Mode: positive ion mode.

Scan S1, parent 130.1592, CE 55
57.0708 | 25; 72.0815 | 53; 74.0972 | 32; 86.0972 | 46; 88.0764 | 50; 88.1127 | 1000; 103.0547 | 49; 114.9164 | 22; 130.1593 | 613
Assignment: The ion is C8H20N+. Class: Organonitrogen compounds. (p = 1.00). Observed at 15.0 min.
Peak assignments: 130.1593 C8H20N+ (precursor) | 88.1127 C5H14N+ (loss of C3H6) | 86.0972 C5H12N+ (loss of C3H8) | 72.0815 C4H10N+ (loss of C4H10)

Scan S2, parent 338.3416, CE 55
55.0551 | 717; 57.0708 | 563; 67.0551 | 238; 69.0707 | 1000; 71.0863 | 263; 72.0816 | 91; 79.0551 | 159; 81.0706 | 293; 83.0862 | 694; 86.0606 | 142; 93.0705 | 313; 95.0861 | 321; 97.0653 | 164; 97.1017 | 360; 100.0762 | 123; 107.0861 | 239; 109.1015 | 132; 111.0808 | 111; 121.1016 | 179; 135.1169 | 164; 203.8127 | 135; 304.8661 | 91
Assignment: FA 22:1 amide, C22H43NO, [M+H]+ (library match). (fatty acid amide). Observed at 15.0 min.
Peak assignments: 135.1169 C10H15+ | 121.1016 C9H13+ | 111.0808 C7H11O+ | 109.1015 C8H13+ | 107.0861 C8H11+ | 100.0762 C5H10NO+ | 97.1017 C7H13+ | 97.0653 C6H9O+ | 95.0861 C7H11+ | 93.0705 C7H9+ | 86.0606 C4H8NO+ | 83.0862 C6H11+ | 81.0706 C6H9+ | 71.0863 C5H11+ | 69.0707 C5H9+ | 67.0551 C5H7+ | 57.0708 C4H9+ | 55.0551 C4H7+

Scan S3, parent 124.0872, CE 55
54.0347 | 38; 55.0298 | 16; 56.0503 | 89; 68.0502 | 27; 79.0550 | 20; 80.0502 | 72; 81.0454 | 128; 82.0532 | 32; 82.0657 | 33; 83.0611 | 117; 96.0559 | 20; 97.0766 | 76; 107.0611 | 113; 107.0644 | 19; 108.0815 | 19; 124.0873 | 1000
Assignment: The ion is C6H10N3+. (p = 1.00). Observed at 15.1 min.
Peak assignments: 124.0873 C6H10N3+ (precursor) | 107.0611 C6H7N2+ (loss of NH3) | 97.0766 C5H9N2+ (loss of HCN) | 96.0559 C4H6N3+ (loss of C2H4) | 83.0611 C4H7N2+ (loss of C2H3N) | 82.0657 C5H8N+ (loss of CH2N2) | 81.0454 C4H5N2+ (loss of C2H5N) | 80.0502 C5H6N+ (loss of CH4N2) | 68.0502 C4H6N+ (loss of C2H4N2) | 56.0503 C3H6N+ (loss of C3H4N2) | 55.0298 C2H3N2+ (loss of C4H7N) | 54.0347 C3H4N+ (loss of C3H6N2)

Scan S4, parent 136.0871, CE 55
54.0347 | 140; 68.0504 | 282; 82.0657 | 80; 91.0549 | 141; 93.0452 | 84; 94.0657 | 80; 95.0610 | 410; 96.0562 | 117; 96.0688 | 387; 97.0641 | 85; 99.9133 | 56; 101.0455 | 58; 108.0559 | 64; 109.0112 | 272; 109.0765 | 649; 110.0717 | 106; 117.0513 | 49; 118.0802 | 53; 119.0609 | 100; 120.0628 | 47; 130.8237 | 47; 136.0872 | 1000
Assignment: The ion is C7H10N3+. (p = 1.00). Observed at 15.1 min.
Peak assignments: 136.0872 C7H10N3+ (precursor) | 119.0609 C7H7N2+ (loss of NH3) | 110.0717 C5H8N3+ (loss of C2H2) | 109.0765 C6H9N2+ (loss of HCN) | 108.0559 C5H6N3+ (loss of C2H4) | 96.0562 C4H6N3+ (loss of C3H4) | 95.0610 C5H7N2+ (loss of C2H3N) | 94.0657 C6H8N+ (loss of CH2N2) | 93.0452 C5H5N2+ (loss of C2H5N) | 82.0657 C5H8N+ (loss of C2H2N2) | 68.0504 C4H6N+ (loss of C3H4N2) | 54.0347 C3H4N+ (loss of C4H6N2)

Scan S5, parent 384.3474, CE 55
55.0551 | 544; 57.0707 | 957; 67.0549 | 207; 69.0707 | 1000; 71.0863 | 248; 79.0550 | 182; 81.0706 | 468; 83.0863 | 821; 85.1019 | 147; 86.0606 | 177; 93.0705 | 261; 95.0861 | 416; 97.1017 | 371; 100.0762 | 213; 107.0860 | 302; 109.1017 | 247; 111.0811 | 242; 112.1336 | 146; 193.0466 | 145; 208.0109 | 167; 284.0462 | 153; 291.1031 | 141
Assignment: C23H46NO3+; most likely C23H45NO3 as [M+H]+. No structure assigned. (p = 0.72). Observed at 15.1 min.
Peak assignments: 111.0811 C7H11O+ | 109.1017 C8H13+ | 107.0860 C8H11+ | 100.0762 C5H10NO+ | 97.1017 C7H13+ | 95.0861 C7H11+ | 93.0705 C7H9+ | 86.0606 C4H8NO+ | 85.1019 C6H13+ | 83.0863 C6H11+ | 81.0706 C6H9+ | 79.0550 C6H7+ | 71.0863 C5H11+ | 69.0707 C5H9+ | 67.0549 C5H7+ | 57.0707 C4H9+ | 55.0551 C4H7+

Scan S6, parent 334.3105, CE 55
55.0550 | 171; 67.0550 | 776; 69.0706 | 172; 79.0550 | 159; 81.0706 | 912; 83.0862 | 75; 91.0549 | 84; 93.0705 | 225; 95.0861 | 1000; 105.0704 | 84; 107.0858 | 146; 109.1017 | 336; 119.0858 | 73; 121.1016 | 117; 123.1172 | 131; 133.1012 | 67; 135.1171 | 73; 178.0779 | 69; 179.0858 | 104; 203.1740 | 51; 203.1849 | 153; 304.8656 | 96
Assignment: The ion is C22H40NO+. (p = 1.00). Observed at 15.1 min.
Peak assignments: 135.1171 C10H15+ | 133.1012 C10H13+ | 123.1172 C9H15+ | 121.1016 C9H13+ | 119.0858 C9H11+ | 109.1017 C8H13+ | 107.0858 C8H11+ | 105.0704 C8H9+ | 95.0861 C7H11+ | 93.0705 C7H9+ | 91.0549 C7H7+ | 83.0862 C6H11+ | 81.0706 C6H9+ | 79.0550 C6H7+ | 69.0706 C5H9+ | 67.0550 C5H7+ | 55.0550 C4H7+

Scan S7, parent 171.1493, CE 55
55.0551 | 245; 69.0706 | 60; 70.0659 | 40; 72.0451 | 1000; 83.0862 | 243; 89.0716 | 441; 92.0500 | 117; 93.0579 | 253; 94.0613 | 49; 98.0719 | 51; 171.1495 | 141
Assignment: C9H19N2O+; most likely C9H18N2O as [M+H]+. No structure assigned. (p = 0.89). Observed at 15.1 min.
Chance of each structure for C9H18N2O [M+H]+: 3-Cyclohexyl-1,1-dimethylurea, CN(C)C(=O)NC1CCCCC1 (18%) | none of these (82%)
Peak assignments: 171.1495 C9H19N2O+ (precursor) | 93.0579 C6H7N+• | 92.0500 C6H6N+ (loss of C3H13NO) | 89.0716 C3H9N2O+ (loss of C6H10) | 83.0862 C6H11+ (loss of C3H8N2O) | 72.0451 C3H6NO+ (loss of C6H13N) | 70.0659 C4H8N+ | 69.0706 C5H9+ | 55.0551 C4H7+

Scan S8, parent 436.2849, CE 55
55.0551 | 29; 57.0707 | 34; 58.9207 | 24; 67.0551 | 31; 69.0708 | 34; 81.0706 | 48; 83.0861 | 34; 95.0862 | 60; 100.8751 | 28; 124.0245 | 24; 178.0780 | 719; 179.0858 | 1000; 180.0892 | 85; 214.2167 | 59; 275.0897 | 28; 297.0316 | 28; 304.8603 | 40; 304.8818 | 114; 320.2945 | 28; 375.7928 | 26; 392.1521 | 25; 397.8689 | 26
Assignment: The ion is C28H38NO3+. (p = 0.99). Observed at 15.1 min.
Peak assignments: 214.2167 C13H28NO+ | 179.0858 C14H11+ | 178.0780 C14H10+• | 95.0862 C7H11+ | 81.0706 C6H9+

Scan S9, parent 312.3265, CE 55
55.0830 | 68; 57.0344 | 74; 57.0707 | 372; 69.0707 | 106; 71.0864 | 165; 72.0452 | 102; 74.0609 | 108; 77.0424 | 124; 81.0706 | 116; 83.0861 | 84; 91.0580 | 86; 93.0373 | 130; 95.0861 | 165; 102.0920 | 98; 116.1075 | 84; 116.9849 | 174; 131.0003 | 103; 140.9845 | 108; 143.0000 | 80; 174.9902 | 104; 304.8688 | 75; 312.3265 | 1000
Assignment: The ion is C20H42NO+. (p = 0.90). Observed at 15.1 min.
Peak assignments: 312.3265 C20H42NO+ (precursor) | 116.1075 C6H14NO+ | 102.0920 C5H12NO+ | 95.0861 C7H11+ | 83.0861 C6H11+ | 81.0706 C6H9+ | 74.0609 C3H8NO+ | 72.0452 C3H6NO+ | 71.0864 C5H11+ | 69.0707 C5H9+ | 57.0707 C4H9+ | 57.0344 C3H5O+

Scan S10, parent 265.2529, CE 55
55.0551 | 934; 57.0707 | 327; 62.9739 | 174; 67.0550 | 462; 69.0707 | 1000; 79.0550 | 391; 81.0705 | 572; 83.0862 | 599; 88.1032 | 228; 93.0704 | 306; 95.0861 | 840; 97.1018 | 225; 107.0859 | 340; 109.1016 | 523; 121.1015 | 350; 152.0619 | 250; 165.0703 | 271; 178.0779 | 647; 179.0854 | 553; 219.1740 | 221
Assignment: The ion is C18H33O+. (p = 1.00). Observed at 15.1 min.
Peak assignments: 121.1015 C9H13+ | 109.1016 C8H13+ | 107.0859 C8H11+ | 97.1018 C7H13+ | 95.0861 C7H11+ | 93.0704 C7H9+ | 83.0862 C6H11+ | 81.0705 C6H9+ | 79.0550 C6H7+ | 69.0707 C5H9+ | 67.0550 C5H7+ | 57.0707 C4H9+ | 55.0551 C4H7+

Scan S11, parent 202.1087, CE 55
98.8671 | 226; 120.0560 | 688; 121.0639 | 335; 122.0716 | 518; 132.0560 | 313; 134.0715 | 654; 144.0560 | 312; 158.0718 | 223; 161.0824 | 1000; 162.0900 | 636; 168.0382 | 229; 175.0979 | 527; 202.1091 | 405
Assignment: The ion is C10H12N5+. (p = 0.99). Observed at 15.1 min.
Peak assignments: 202.1091 C10H12N5+ (precursor) | 175.0979 C9H11N4+ (loss of HCN) | 162.0900 C8H10N4+• | 161.0824 C8H9N4+ (loss of C2H3N) | 158.0718 C9H8N3+ (loss of CH4N2) | 144.0560 C8H6N3+ (loss of C2H6N2) | 134.0715 C7H8N3+ (loss of C3H4N2) | 132.0560 C7H6N3+ (loss of C3H6N2) | 122.0716 C6H8N3+ (loss of C4H4N2) | 121.0639 C6H7N3+• | 120.0560 C6H6N3+ (loss of C4H6N2)

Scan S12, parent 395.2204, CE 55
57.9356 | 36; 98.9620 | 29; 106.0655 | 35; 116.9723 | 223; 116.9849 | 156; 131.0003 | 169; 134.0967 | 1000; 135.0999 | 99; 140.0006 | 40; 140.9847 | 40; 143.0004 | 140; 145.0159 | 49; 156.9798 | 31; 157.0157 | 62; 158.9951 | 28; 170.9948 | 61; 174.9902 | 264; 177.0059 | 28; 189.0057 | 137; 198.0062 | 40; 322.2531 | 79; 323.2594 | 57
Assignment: Not annotated. Observed at 15.1 min.

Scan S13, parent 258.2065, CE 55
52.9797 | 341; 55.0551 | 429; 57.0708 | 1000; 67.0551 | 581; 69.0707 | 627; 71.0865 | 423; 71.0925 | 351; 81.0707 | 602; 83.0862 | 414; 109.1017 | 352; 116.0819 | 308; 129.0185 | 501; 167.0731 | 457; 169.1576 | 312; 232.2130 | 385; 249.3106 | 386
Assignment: The ion is C14H28NO3+. (p = 0.97). Observed at 15.1 min.
Peak assignments: 109.1017 C8H13+ | 83.0862 C6H11+ | 81.0707 C6H9+ | 71.0865 C5H11+ | 69.0707 C5H9+ | 67.0551 C5H7+ | 57.0708 C4H9+ | 55.0551 C4H7+

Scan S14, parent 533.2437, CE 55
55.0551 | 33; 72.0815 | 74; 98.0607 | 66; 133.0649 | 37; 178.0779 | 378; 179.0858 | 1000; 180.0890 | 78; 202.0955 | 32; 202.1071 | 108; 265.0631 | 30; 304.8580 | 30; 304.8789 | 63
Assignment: C34H33N2O4+; most likely C34H32N2O4 as [M+H]+. No structure assigned. (p = 0.91). Observed at 15.2 min.
Chance of each structure for C34H32N2O4 [M+H]+: O=C(NCCCCNC(=O)OCC1c2ccccc2-c2ccccc21)OCC1c2ccccc2-c2ccccc21 (in silico) (23%) | none of these (77%)
Peak assignments: 179.0858 C14H11+ | 178.0779 C14H10+• | 98.0607 C5H8NO+ | 72.0815 C4H10N+

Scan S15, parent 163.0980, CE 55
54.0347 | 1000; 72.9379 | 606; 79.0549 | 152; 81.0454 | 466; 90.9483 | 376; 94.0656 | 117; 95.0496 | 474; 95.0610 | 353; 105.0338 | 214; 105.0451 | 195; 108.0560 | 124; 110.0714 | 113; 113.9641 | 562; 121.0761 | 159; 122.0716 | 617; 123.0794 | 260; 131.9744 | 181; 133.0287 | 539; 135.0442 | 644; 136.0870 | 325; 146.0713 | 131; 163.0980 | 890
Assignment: The ion is C8H11N4+. (p = 0.99). Observed at 15.2 min.
Peak assignments: 163.0980 C8H11N4+ (precursor) | 146.0713 C8H8N3+ (loss of NH3) | 136.0870 C7H10N3+ (loss of HCN) | 123.0794 C6H9N3+• | 122.0716 C6H8N3+ (loss of C2H3N) | 121.0761 C7H9N2+ (loss of CH2N2) | 110.0714 C5H8N3+ (loss of C3H3N) | 108.0560 C5H6N3+ (loss of C3H5N) | 105.0451 C6H5N2+ (loss of C2H6N2) | 95.0610 C5H7N2+ (loss of C3H4N2) | 94.0656 C6H8N+ (loss of C2H3N3) | 81.0454 C4H5N2+ (loss of C4H6N2) | 79.0549 C6H7+ (loss of C2H4N4) | 54.0347 C3H4N+

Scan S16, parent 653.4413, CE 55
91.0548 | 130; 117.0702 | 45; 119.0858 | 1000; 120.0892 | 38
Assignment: Formula only (level 4): C40H60O7, [M+H]+. Observed at 15.2 min.
Peak assignments: 119.0858 C9H11+ | 117.0702 C9H9+ | 91.0548 C7H7+

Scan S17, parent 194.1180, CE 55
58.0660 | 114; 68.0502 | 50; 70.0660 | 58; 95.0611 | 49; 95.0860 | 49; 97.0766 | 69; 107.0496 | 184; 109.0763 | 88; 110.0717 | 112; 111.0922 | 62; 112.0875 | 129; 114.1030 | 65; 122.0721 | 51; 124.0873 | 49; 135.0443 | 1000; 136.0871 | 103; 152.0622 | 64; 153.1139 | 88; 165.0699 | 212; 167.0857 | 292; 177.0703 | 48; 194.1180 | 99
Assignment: The ion is C11H16NO2+. (p = 0.98). Observed at 15.2 min.
Peak assignments: 194.1180 C11H16NO2+ (precursor) | 135.0443 C8H7O2+ (loss of C3H9N) | 107.0496 C7H7O+ (loss of C4H9NO) | 95.0860 C7H11+ (loss of C4H5NO2) | 70.0660 C4H8N+ | 68.0502 C4H6N+ | 58.0660 C3H8N+

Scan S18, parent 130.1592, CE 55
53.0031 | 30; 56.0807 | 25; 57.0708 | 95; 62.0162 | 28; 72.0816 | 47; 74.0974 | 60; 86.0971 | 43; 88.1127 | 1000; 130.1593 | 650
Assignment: The ion is C8H20N+. Class: Organonitrogen compounds. (p = 1.00). Observed at 15.2 min.
Peak assignments: 130.1593 C8H20N+ (precursor) | 88.1127 C5H14N+ (loss of C3H6) | 86.0971 C5H12N+ (loss of C3H8) | 74.0974 C4H12N+ (loss of C4H8) | 72.0816 C4H10N+ (loss of C4H10) | 57.0708 C4H9+ (loss of C4H11N)

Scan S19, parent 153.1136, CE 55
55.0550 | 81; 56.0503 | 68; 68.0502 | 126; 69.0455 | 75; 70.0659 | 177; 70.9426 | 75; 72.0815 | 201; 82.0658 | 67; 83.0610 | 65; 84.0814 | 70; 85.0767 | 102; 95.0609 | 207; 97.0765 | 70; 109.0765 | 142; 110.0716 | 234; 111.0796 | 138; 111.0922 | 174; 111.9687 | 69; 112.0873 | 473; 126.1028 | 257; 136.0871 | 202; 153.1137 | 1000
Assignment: The ion is C7H13N4+. (p = 0.99). Observed at 15.2 min.
Peak assignments: 153.1137 C7H13N4+ (precursor) | 136.0871 C7H10N3+ (loss of NH3) | 126.1028 C6H12N3+ (loss of HCN) | 112.0873 C5H10N3+ (loss of C2H3N) | 111.0922 C6H11N2+ (loss of CH2N2) | 110.0716 C5H8N3+ (loss of C2H5N) | 109.0765 C6H9N2+ (loss of CH4N2) | 97.0765 C5H9N2+ (loss of C2H4N2) | 95.0609 C5H7N2+ (loss of C2H6N2) | 85.0767 C4H9N2+ (loss of C3H4N2) | 84.0814 C5H10N+ (loss of C2H3N3) | 83.0610 C4H7N2+ (loss of C3H6N2) | 82.0658 C5H8N+ (loss of C2H5N3) | 72.0815 C4H10N+ (loss of C3H3N3) | 70.0659 C4H8N+ (loss of C3H5N3) | 69.0455 C3H5N2+ (loss of C4H8N2) | 68.0502 C4H6N+ (loss of C3H7N3) | 56.0503 C3H6N+ (loss of C4H7N3) | 55.0550 C4H7+ (loss of C3H6N4)

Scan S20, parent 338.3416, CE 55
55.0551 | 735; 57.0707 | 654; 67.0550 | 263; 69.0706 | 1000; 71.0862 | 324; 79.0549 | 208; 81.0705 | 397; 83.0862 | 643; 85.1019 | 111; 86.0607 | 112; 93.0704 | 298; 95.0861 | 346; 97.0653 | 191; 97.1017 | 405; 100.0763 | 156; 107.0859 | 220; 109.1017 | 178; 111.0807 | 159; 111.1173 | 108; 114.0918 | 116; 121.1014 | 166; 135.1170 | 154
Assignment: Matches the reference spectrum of FA 22:1 amide: C22H43NO, ion [M+H]+. Double-bond position and branching are not determined. Belongs to fatty acid amide. Observed at 15.2 min.
Peak assignments: 135.1170 C10H15+ | 121.1014 C9H13+ | 114.0918 C6H12NO+ | 111.1173 C8H15+ | 111.0807 C7H11O+ | 109.1017 C8H13+ | 107.0859 C8H11+ | 100.0763 C5H10NO+ | 97.1017 C7H13+ | 97.0653 C6H9O+ | 95.0861 C7H11+ | 93.0704 C7H9+ | 86.0607 C4H8NO+ | 85.1019 C6H13+ | 83.0862 C6H11+ | 81.0705 C6H9+ | 71.0862 C5H11+ | 69.0706 C5H9+ | 67.0550 C5H7+ | 57.0707 C4H9+ | 55.0551 C4H7+

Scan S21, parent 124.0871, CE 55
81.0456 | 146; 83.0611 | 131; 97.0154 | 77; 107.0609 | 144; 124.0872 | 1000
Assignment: The ion is C6H10N3+. (p = 1.00). Observed at 15.2 min.
Peak assignments: 124.0872 C6H10N3+ (precursor) | 107.0609 C6H7N2+ (loss of NH3) | 83.0611 C4H7N2+ (loss of C2H3N) | 81.0456 C4H5N2+ (loss of C2H5N)

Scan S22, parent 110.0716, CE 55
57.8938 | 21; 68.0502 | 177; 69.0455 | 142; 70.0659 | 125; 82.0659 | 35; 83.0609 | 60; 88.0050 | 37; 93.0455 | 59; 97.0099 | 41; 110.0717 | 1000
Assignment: The ion is C5H8N3+. (p = 1.00). Observed at 15.2 min.
Peak assignments: 110.0717 C5H8N3+ (precursor) | 93.0455 C5H5N2+ (loss of NH3) | 83.0609 C4H7N2+ (loss of HCN) | 70.0659 C4H8N+ (loss of CN2) | 69.0455 C3H5N2+ (loss of C2H3N) | 68.0502 C4H6N+ (loss of CH2N2)

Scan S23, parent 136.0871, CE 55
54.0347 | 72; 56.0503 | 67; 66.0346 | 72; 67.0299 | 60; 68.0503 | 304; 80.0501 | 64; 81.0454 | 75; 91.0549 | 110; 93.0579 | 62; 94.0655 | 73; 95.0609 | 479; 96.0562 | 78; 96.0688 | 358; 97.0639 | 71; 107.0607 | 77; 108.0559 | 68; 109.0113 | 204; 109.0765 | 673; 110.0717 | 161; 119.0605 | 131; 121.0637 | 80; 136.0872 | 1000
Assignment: The ion is C7H10N3+. (p = 1.00). Observed at 15.2 min.
Peak assignments: 136.0872 C7H10N3+ (precursor) | 121.0637 C6H7N3+• | 119.0605 C7H7N2+ (loss of NH3) | 110.0717 C5H8N3+ (loss of C2H2) | 109.0765 C6H9N2+ (loss of HCN) | 108.0559 C5H6N3+ (loss of C2H4) | 107.0607 C6H7N2+ (loss of CH3N) | 96.0562 C4H6N3+ (loss of C3H4) | 95.0609 C5H7N2+ (loss of C2H3N) | 94.0655 C6H8N+ (loss of CH2N2) | 81.0454 C4H5N2+ (loss of C3H5N) | 80.0501 C5H6N+ (loss of C2H4N2) | 68.0503 C4H6N+ (loss of C3H4N2) | 67.0299 C3H3N2+ (loss of C4H7N) | 66.0346 C4H4N+ (loss of C3H6N2) | 56.0503 C3H6N+ (loss of C4H4N2) | 54.0347 C3H4N+ (loss of C4H6N2)

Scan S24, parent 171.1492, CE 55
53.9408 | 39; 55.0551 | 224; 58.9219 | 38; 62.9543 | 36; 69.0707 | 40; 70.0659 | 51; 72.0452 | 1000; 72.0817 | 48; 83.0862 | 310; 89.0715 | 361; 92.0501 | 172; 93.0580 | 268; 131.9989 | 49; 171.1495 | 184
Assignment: C9H19N2O+; most likely C9H18N2O as [M+H]+. No structure assigned. (p = 0.88). Observed at 15.3 min.
Chance of each structure for C9H18N2O [M+H]+: 3-Cyclohexyl-1,1-dimethylurea, CN(C)C(=O)NC1CCCCC1 (17%) | none of these (83%)
Peak assignments: 171.1495 C9H19N2O+ (precursor) | 93.0580 C6H7N+• | 92.0501 C6H6N+ (loss of C3H13NO) | 89.0715 C3H9N2O+ (loss of C6H10) | 83.0862 C6H11+ (loss of C3H8N2O) | 72.0817 C4H10N+ (loss of C5H9NO) | 72.0452 C3H6NO+ (loss of C6H13N) | 70.0659 C4H8N+ | 69.0707 C5H9+ | 55.0551 C4H7+

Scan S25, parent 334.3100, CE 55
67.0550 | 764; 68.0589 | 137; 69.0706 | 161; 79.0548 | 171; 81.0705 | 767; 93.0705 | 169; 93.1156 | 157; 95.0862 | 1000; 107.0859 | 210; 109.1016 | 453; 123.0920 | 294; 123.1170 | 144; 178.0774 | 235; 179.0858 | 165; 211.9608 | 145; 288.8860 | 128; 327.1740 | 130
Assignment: The ion is C22H40NO+. (p = 0.97). Observed at 15.3 min.
Peak assignments: 123.1170 C9H15+ | 109.1016 C8H13+ | 107.0859 C8H11+ | 95.0862 C7H11+ | 93.0705 C7H9+ | 81.0705 C6H9+ | 79.0548 C6H7+ | 69.0706 C5H9+ | 67.0550 C5H7+

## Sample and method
Organism or sample type: Bacteroides fragilis
Mass spectrometer: Thermo Q-Exactive HF
Time: 24 h
Method: Fmoc-derivatization-LC-HRMS
Treatment: 13C-labelled inulin tracer
Strain: ATCC 25285
Material: microbial cells
Dataset: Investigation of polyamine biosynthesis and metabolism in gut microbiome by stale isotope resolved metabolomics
